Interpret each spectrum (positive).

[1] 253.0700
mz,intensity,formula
111.0073,30,C5H3O3+ (C7H10O3 lost)
125.0593,100,C7H9O2+ (C5H4O4 lost)
127.0387,54,C6H7O3+ (C6H6O3 lost)
136.0613,57,
151.0385,74,C8H7O3+ (C4H6O3 lost)
152.0702,28,
153.0177,28,C7H5O4+ (C5H8O2 lost)
169.0491,36,C8H9O4+ (C4H4O2 lost)
189.0063,19,
193.0491,88,C10H9O4+ (C2H4O2 lost)
194.0808,40,
207.0169,19,
212.1272,18,
235.0595,42,C12H11O5+ (H2O lost)
Result: The ion is C12H13O6+. Confidence 0.98. Retention 0.7 min.

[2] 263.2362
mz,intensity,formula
67.0542,44,C5H7+ (C13H24O lost)
81.0697,81,C6H9+ (C12H22O lost)
95.0853,86,C7H11+ (C11H20O lost)
107.0854,25,C8H11+ (C10H20O lost)
109.1009,59,C8H13+ (C10H18O lost)
120.0570,34,
123.1164,33,C9H15+ (C9H16O lost)
133.1008,33,C10H13+ (C8H18O lost)
217.0495,44,
217.0852,46,
219.0645,26,
245.0800,41,
245.2258,67,C18H29+ (H2O lost)
263.2361,100,C18H31O+ precursor
Result: The ion is C18H31O+. Confidence 1.00. Retention 0.7 min.

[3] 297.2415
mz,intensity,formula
67.0542,59,C5H7+
69.0698,46,C5H9+
71.0854,70,C5H11+
81.0697,100,C6H9+
95.0853,85,C7H11+
99.0801,70,C6H11O+ (C12H22O2 lost)
107.0854,38,C8H11+ (C10H22O3 lost)
109.1010,58,C8H13+ (C10H20O3 lost)
121.1007,36,C9H13+ (C9H20O3 lost)
135.1166,34,C10H15+ (C8H18O3 lost)
147.1165,37,C11H15+ (C7H18O3 lost)
153.0179,34,
261.2212,39,C18H29O+ (2 H2O lost)
279.2311,87,C18H31O2+ (H2O lost)
Result: The ion is C18H33O3+. Confidence 1.00. Retention 0.7 min.

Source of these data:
Source: Alternaria
Mass spectrometer: Q Exactive
Study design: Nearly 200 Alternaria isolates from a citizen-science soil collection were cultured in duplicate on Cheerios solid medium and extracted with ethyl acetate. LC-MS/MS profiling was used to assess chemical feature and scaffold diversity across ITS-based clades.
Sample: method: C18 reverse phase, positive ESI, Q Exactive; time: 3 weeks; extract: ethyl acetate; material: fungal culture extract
Study: Chemical and Genetic Fungal Diversity
Accession: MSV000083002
